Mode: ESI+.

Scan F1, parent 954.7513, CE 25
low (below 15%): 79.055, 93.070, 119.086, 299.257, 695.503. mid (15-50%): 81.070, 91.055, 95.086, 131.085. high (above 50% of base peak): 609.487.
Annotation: Level 3: TG 59:12 | C62H96O6 | [M+NH4]+. Sum composition; the individual chains are not resolved. RT = 918 s.
Peak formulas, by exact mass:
695.503 = C47H67O4+
609.487 = C40H65O4+
131.085 = C10H11+
119.086 = C9H11+
95.086 = C7H11+
93.070 = C7H9+
91.055 = C7H7+
81.070 = C6H9+
79.055 = C6H7+

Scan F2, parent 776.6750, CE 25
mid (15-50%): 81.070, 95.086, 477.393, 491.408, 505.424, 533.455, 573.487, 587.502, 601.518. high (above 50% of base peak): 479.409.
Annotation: Level 3: TG 45:3 | C48H86O6 | [M+NH4]+. Only the total of carbons and double bonds is known. RT = 891 s.
Peak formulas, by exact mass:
601.518 = C39H69O4+
587.502 = C38H67O4+
573.487 = C37H65O4+
533.455 = C34H61O4+
505.424 = C32H57O4+
491.408 = C31H55O4+
479.409 = C30H55O4+
477.393 = C30H53O4+
95.086 = C7H11+
81.070 = C6H9+

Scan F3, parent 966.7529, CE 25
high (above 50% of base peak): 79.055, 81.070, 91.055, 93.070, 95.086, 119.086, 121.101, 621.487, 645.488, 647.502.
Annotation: [M+NH4]+ of TG 60:13, C63H96O6 (rule-based lipid annotation). RT = 897 s.
Peak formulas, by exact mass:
647.502 = C43H67O4+
645.488 = C43H65O4+
621.487 = C41H65O4+
121.101 = C9H13+
119.086 = C9H11+
95.086 = C7H11+
93.070 = C7H9+
91.055 = C7H7+
81.070 = C6H9+
79.055 = C6H7+

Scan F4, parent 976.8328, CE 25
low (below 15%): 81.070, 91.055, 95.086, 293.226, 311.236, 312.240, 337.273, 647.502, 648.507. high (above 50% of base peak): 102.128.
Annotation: Ion formula C63H110NO6+; adduct and structure open. (p = 0.95). RT = 906 s

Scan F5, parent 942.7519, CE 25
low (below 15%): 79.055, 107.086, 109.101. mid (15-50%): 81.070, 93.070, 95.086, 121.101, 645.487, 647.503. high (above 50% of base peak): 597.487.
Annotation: triacylglycerol; TG 58:11; C61H96O6; [M+NH4]+. Sum composition; the individual chains are not resolved. RT = 905 s.
Peak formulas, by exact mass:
647.503 = C43H67O4+
645.487 = C43H65O4+
597.487 = C39H65O4+
121.101 = C9H13+
109.101 = C8H13+
107.086 = C8H11+
95.086 = C7H11+
93.070 = C7H9+
81.070 = C6H9+
79.055 = C6H7+

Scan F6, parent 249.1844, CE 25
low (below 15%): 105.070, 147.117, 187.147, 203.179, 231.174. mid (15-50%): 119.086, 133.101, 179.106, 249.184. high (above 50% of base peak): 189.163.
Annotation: Ion formula C16H25O2+; adduct and structure open. (p = 1.00). RT = 898 s.
Peak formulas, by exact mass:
249.184 = C16H25O2+ (precursor)
231.174 = C16H23O+
203.179 = C15H23+
189.163 = C14H21+
187.147 = C14H19+
179.106 = C11H15O2+
147.117 = C11H15+
133.101 = C10H13+
119.086 = C9H11+
105.070 = C8H9+

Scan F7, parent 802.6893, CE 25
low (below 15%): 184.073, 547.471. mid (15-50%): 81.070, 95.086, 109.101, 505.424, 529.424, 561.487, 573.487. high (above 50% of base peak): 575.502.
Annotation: triacylglycerol; TG 47:4; C50H88O6; [M+NH4]+. Sum composition; the individual chains are not resolved. RT = 913 s.
Peak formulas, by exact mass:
575.502 = C37H67O4+
573.487 = C37H65O4+
561.487 = C36H65O4+
547.471 = C35H63O4+
529.424 = C34H57O4+
505.424 = C32H57O4+
109.101 = C8H13+
95.086 = C7H11+
81.070 = C6H9+

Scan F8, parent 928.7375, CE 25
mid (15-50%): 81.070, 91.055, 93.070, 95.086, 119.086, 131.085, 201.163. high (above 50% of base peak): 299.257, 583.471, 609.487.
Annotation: Ion formula C60H98NO6+; adduct and structure open. (p = 0.98). RT = 907 s.
Peak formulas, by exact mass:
609.487 = C40H65O4+
583.471 = C38H63O4+
299.257 = C18H35O3+
201.163 = C15H21+
131.085 = C10H11+
119.086 = C9H11+
95.086 = C7H11+
93.070 = C7H9+
91.055 = C7H7+
81.070 = C6H9+

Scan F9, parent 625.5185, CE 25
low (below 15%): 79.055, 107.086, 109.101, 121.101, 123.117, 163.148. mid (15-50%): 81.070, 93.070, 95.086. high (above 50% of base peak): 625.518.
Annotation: Ion formula C41H69O4+; adduct and structure open. (p = 0.94). RT = 910 s.
Peak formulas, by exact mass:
625.518 = C41H69O4+ (precursor)
163.148 = C12H19+
123.117 = C9H15+
121.101 = C9H13+
109.101 = C8H13+
107.086 = C8H11+
95.086 = C7H11+
93.070 = C7H9+
81.070 = C6H9+
79.055 = C6H7+

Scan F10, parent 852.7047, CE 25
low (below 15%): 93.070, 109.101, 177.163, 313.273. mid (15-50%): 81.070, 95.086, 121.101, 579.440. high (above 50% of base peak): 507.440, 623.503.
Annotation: [M+NH4]+ of TG 51:7, C54H90O6 (rule-based lipid annotation). RT = 915 s.
Peak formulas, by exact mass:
623.503 = C41H67O4+
579.440 = C38H59O4+
507.440 = C32H59O4+
313.273 = C19H37O3+
177.163 = C13H21+
121.101 = C9H13+
109.101 = C8H13+
95.086 = C7H11+
93.070 = C7H9+
81.070 = C6H9+

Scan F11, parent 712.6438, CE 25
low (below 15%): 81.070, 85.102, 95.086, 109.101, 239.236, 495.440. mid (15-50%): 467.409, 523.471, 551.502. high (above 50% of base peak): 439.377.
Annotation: Lipid: TG 40:0 (C43H82O6, [M+NH4]+). RT = 902 s.
Peak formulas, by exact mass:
551.502 = C35H67O4+
523.471 = C33H63O4+
495.440 = C31H59O4+
467.409 = C29H55O4+
439.377 = C27H51O4+
109.101 = C8H13+
95.086 = C7H11+
85.102 = C6H13+
81.070 = C6H9+

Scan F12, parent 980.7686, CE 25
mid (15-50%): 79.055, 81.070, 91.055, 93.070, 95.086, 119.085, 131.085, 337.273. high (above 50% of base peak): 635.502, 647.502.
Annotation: Level 3: TG 61:13 | C64H98O6 | [M+NH4]+. RT = 907 s.
Peak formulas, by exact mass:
647.502 = C43H67O4+
635.502 = C42H67O4+
131.085 = C10H11+
119.085 = C9H11+
95.086 = C7H11+
93.070 = C7H9+
91.055 = C7H7+
81.070 = C6H9+
79.055 = C6H7+

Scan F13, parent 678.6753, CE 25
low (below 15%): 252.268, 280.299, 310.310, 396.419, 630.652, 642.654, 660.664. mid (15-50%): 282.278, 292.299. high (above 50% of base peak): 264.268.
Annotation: Head-group and chain ions give ceramide: Cer 18:1;O2/26:0, C44H87NO3, [M+H]+. RT = 909 s.
Peak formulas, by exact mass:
660.664 = C44H86NO2+
642.654 = C44H84NO+
292.299 = C20H38N+
282.278 = C18H36NO+
264.268 = C18H34N+
252.268 = C17H34N+

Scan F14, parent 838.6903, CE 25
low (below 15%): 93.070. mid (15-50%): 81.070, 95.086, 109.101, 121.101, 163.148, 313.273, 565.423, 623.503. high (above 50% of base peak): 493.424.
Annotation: triacylglycerol; TG 50:7; C53H88O6; [M+NH4]+. RT = 890 s.
Peak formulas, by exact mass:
623.503 = C41H67O4+
493.424 = C31H57O4+
313.273 = C19H37O3+
163.148 = C12H19+
121.101 = C9H13+
109.101 = C8H13+
95.086 = C7H11+
93.070 = C7H9+
81.070 = C6H9+

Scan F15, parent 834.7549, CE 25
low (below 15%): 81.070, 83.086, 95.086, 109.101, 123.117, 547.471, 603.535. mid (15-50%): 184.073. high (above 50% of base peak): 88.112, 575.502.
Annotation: Ion formula C52H100NO6+; adduct and structure open. (p = 0.92). RT = 908 s.
Peak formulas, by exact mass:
603.535 = C39H71O4+
575.502 = C37H67O4+
547.471 = C35H63O4+
184.073 = C9H12O4+•
109.101 = C8H13+
95.086 = C7H11+
81.070 = C6H9+

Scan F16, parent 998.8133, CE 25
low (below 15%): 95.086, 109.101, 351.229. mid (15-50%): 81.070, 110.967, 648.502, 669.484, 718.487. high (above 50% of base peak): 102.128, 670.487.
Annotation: Ion formula C63H109NNaO6+; adduct and structure open. This ion alone may not settle the call. (p = 0.92). RT = 910 s.
Peak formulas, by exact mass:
669.484 = C43H66NaO4+
648.502 = C42H66NO4+
351.229 = C22H32NaO2+
109.101 = C8H13+
102.128 = C6H16N+
95.086 = C7H11+
81.070 = C6H9+

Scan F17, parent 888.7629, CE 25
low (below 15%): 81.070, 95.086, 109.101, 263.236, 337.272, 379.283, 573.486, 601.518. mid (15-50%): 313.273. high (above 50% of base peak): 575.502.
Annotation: Likely formula C55H98O7 ([M+NH4]+, ion C55H102NO7+). Likely class: Glycerolipids. (p = 0.93). RT = 911 s.
Peak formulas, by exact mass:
601.518 = C39H69O4+
575.502 = C37H67O4+
573.486 = C37H65O4+
109.101 = C8H13+
95.086 = C7H11+
81.070 = C6H9+

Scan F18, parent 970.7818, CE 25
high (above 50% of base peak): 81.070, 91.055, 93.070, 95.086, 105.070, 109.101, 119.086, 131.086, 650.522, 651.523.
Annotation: Ion formula C63H104NO6+; adduct and structure open. Likely class: Glycerolipids. (p = 0.94). RT = 910 s.
Peak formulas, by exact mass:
651.523 = C42H69NO4+•
131.086 = C10H11+
119.086 = C9H11+
109.101 = C8H13+
105.070 = C8H9+
95.086 = C7H11+
93.070 = C7H9+
91.055 = C7H7+
81.070 = C6H9+

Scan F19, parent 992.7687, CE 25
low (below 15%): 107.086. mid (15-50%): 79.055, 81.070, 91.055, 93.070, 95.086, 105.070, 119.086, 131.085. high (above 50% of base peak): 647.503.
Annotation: Ion formula C63H103NNaO6+; adduct and structure open. This ion alone may not settle the call. (p = 0.96). RT = 905 s.
Peak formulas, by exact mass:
131.085 = C10H11+
119.086 = C9H11+
107.086 = C8H11+
105.070 = C8H9+
95.086 = C7H11+
93.070 = C7H9+
91.055 = C7H7+
81.070 = C6H9+
79.055 = C6H7+

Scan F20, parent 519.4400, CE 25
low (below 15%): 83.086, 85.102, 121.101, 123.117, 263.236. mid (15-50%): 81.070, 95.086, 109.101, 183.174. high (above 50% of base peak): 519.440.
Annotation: Ion formula C33H59O4+; adduct and structure open. Likely class: Glycerolipids. (p = 0.94). RT = 914 s.
Peak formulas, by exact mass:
519.440 = C33H59O4+ (precursor)
263.236 = C18H31O+
183.174 = C12H23O+
123.117 = C9H15+
121.101 = C9H13+
109.101 = C8H13+
95.086 = C7H11+
85.102 = C6H13+
83.086 = C6H11+
81.070 = C6H9+

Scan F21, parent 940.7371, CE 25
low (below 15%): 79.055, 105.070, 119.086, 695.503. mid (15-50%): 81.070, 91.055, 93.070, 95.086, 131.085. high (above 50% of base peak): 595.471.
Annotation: Level 3: TG 58:12 | C61H94O6 | [M+NH4]+. Sum composition; the individual chains are not resolved. RT = 898 s.
Peak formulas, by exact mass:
695.503 = C47H67O4+
595.471 = C39H63O4+
131.085 = C10H11+
119.086 = C9H11+
105.070 = C8H9+
95.086 = C7H11+
93.070 = C7H9+
91.055 = C7H7+
81.070 = C6H9+
79.055 = C6H7+

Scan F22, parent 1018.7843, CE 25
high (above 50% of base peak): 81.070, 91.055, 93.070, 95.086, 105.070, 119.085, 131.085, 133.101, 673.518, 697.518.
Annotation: Ion formula C67H104NO6+; adduct and structure open. (p = 0.98). RT = 911 s.
Peak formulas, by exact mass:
697.518 = C47H69O4+
673.518 = C45H69O4+
133.101 = C10H13+
131.085 = C10H11+
119.085 = C9H11+
105.070 = C8H9+
95.086 = C7H11+
93.070 = C7H9+
91.055 = C7H7+
81.070 = C6H9+

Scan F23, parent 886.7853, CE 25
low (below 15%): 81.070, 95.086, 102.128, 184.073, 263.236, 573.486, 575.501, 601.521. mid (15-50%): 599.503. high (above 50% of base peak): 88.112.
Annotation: Ion formula C56H104NO6+; adduct and structure open. Likely class: Glycerolipids. (p = 0.96). RT = 916 s.
Peak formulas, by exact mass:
599.503 = C39H67O4+

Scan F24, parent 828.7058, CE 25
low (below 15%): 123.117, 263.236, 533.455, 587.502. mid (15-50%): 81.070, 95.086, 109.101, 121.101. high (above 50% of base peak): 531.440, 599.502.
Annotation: [M+NH4]+ of TG 49:5, C52H90O6 (rule-based lipid annotation). Only the total of carbons and double bonds is known. RT = 912 s.
Peak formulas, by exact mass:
599.502 = C39H67O4+
587.502 = C38H67O4+
533.455 = C34H61O4+
531.440 = C34H59O4+
263.236 = C18H31O+
123.117 = C9H15+
121.101 = C9H13+
109.101 = C8H13+
95.086 = C7H11+
81.070 = C6H9+

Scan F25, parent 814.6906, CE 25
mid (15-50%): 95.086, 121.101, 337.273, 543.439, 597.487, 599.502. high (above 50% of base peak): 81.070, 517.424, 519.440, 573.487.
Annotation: Lipid: TG 48:5 (C51H88O6, [M+NH4]+). RT = 888 s.
Peak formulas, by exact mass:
599.502 = C39H67O4+
597.487 = C39H65O4+
573.487 = C37H65O4+
543.439 = C35H59O4+
519.440 = C33H59O4+
517.424 = C33H57O4+
337.273 = C21H37O3+
121.101 = C9H13+
95.086 = C7H11+
81.070 = C6H9+

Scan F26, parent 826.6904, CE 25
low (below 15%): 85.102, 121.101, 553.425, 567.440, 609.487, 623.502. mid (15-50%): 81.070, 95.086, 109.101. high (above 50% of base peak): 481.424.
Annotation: Level 3: TG 49:6 | C52H88O6 | [M+NH4]+. Only the total of carbons and double bonds is known. RT = 899 s.
Peak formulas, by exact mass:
623.502 = C41H67O4+
609.487 = C40H65O4+
567.440 = C37H59O4+
553.425 = C36H57O4+
481.424 = C30H57O4+
121.101 = C9H13+
109.101 = C8H13+
95.086 = C7H11+
85.102 = C6H13+
81.070 = C6H9+

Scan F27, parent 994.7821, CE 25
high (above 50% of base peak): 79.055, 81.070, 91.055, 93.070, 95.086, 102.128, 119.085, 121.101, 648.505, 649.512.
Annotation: Ion formula C65H104NO6+; adduct and structure open. (p = 0.93). RT = 890 s.
Peak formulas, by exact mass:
121.101 = C9H13+
119.085 = C9H11+
95.086 = C7H11+
93.070 = C7H9+
91.055 = C7H7+
81.070 = C6H9+
79.055 = C6H7+

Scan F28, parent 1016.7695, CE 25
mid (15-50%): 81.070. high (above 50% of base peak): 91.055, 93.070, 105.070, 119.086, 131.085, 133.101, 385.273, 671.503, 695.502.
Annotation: Likely formula C67H98O6 ([M+NH4]+, ion C67H102NO6+). (p = 0.98). RT = 892 s.
Peak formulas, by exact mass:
695.502 = C47H67O4+
671.503 = C45H67O4+
133.101 = C10H13+
131.085 = C10H11+
119.086 = C9H11+
105.070 = C8H9+
93.070 = C7H9+
91.055 = C7H7+
81.070 = C6H9+

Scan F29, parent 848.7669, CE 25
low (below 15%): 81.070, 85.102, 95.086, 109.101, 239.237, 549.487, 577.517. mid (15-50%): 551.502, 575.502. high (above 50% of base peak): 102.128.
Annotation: Ion formula C53H102NO6+; adduct and structure open. (p = 0.99). RT = 907 s.
Peak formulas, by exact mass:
575.502 = C37H67O4+
551.502 = C35H67O4+
549.487 = C35H65O4+
95.086 = C7H11+

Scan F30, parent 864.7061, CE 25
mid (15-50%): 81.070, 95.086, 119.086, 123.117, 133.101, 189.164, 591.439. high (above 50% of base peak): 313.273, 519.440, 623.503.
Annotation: Lipid: TG 52:8 (C55H90O6, [M+NH4]+). Only the total of carbons and double bonds is known. RT = 901 s.
Peak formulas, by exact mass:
623.503 = C41H67O4+
591.439 = C39H59O4+
519.440 = C33H59O4+
313.273 = C19H37O3+
189.164 = C14H21+
133.101 = C10H13+
123.117 = C9H15+
119.086 = C9H11+
95.086 = C7H11+
81.070 = C6H9+

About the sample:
Mass spectrometer: Thermo Q Exactive Plus Orbitrap
Study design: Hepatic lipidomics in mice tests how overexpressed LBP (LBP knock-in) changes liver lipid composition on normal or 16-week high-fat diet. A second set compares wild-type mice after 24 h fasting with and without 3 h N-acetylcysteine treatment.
Sample metadata: run type: pooled QC; method: positive mode, reversed phase C18; chromatography: Reversed phase; ACQUITY UPLC CSH C18 (100 x 2.1mm,1.7um); material: Liver
Title: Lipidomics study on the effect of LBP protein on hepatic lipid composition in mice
